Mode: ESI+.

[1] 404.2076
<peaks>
> [69.036, 29]
> [93.070, 23]
> [105.071, 308] "C8H9+"
> [121.065, 269] "C8H9O+"
> [129.055, 52] "C6H9O3+"
> [147.065, 70] "C6H11O4+"
> [267.122, 153] "C14H19O5+"
> [281.099, 30]
> [369.170, 25]
> [385.168, 22]
> [387.180, 999] "C22H27O6+"
> [404.207, 181] "precursor"
</peaks>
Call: C22H30NO6+; most likely C22H26O6 as [M+NH4]+. No structure assigned. Confidence 0.99. Retention 0.5 min.
Structure candidates for C22H26O6 [M+NH4]+, most likely first: 47% Cc1ccc(C2OC3COC(c4ccc(C)cc4)OC3C(C(O)CO)O2)cc1; 6% Cc1cccc(C2OC3COC(c4cccc(C)c4)OC3C(C(O)CO)O2)c1; 5% Cc1ccccc1C1OC2COC(c3ccccc3C)OC2C(C(O)CO)O1; 4% Cc1ccc(C2OCC(C3OC(c4ccc(C)cc4)OC3C(O)CO)O2)cc1; 38% none of these

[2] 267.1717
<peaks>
> [57.073, 62]
> [98.984, 999] "H4O4P+"
> [155.045, 371]
> [211.109, 254] "C8H20O4P+ (*OP(=O)(OCCCC)OCCCC)"
> [267.173, 227] "precursor"
</peaks>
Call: Best structure, with high confidence: Tributyl phosphate, CCCCOP(=O)(OCCCC)OCCCC (C12H27O4P, [M+H]+). Class: Organic phosphoric acids and derivatives. Confidence 0.92. Retention 1.2 min.
Structure candidates for C12H27O4P [M+H]+, most likely first: 92% Tributyl phosphate, CCCCOP(=O)(OCCCC)OCCCC; 8% none of these

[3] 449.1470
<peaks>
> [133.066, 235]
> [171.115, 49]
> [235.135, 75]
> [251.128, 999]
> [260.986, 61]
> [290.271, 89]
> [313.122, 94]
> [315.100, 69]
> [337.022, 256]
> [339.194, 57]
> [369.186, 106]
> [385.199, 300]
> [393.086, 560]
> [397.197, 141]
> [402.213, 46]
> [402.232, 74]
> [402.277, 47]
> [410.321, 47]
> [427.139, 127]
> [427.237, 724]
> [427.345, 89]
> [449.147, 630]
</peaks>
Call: Unassigned. Retention 0.9 min.

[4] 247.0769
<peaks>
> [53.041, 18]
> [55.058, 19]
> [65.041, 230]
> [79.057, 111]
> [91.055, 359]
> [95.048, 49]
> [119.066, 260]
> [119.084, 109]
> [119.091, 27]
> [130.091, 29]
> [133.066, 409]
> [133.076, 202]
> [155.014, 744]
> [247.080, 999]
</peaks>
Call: Not annotated. Retention 0.6 min.

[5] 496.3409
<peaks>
> [125.000, 43] "C2H6O4P+"
> [184.073, 999] "C5H15NO4P+"
> [223.050, 56]
> [279.115, 28]
> [319.053, 44]
> [332.330, 196] "C23H42N+"
> [335.175, 34]
> [337.222, 29]
> [354.241, 20]
> [375.112, 112]
> [431.174, 699]
> [448.340, 384]
> [478.327, 36]
> [496.340, 905] "precursor"
</peaks>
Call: The ion is C24H51NO7P+. Confidence 0.97. Retention 1.3 min.

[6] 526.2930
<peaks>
> [263.129, 26]
> [385.274, 999] "C25H37O3+"
> [397.202, 146]
> [427.238, 21]
> [526.294, 641] "precursor"
</peaks>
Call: LPE 22:6, C27H44NO7P, [M+H]+; lysophosphatidylethanolamine by its class-specific fragments. Double-bond position and branching are not determined. Retention 1.1 min.

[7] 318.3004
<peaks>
> [256.263, 304] "C16H34NO+"
> [274.274, 896] "C16H36NO2+"
> [283.262, 37] "C18H35O2+"
> [300.289, 22]
> [301.265, 25]
> [318.300, 999] "precursor"
</peaks>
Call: The ion is C18H40NO3+. Confidence 1.00. Retention 1.0 min.

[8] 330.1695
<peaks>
> [91.055, 588] "C7H7+"
> [149.023, 999] "C8H5O3+"
> [205.085, 398] "C12H13O3+"
> [239.072, 39]
> [300.263, 68]
> [301.140, 50]
> [313.144, 639] "C19H21O4+"
> [317.116, 97]
> [321.240, 253]
</peaks>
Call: [M+NH4]+ of C19H20O4: Benzyl butyl phthalate, CCCCOC(=O)c1ccccc1C(=O)OCc1ccccc1, or an isomer much like it. Class: Benzene and substituted derivatives. Confidence 0.98. Retention 1.1 min.
Structure candidates for C19H20O4 [M+NH4]+, most likely first: 98% Benzyl butyl phthalate, CCCCOC(=O)c1ccccc1C(=O)OCc1ccccc1; 2% none of these

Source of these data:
Organism: Mus musculus
Sample: genotype: Abca1/Abcg1 double knockout, cone specific; time: 1 year old; material: retinal tissue
Title: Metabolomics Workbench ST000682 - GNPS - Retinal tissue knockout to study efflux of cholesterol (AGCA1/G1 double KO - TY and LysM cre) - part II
Keywords: Metabolomics Workbench, ST000682, MS analysis
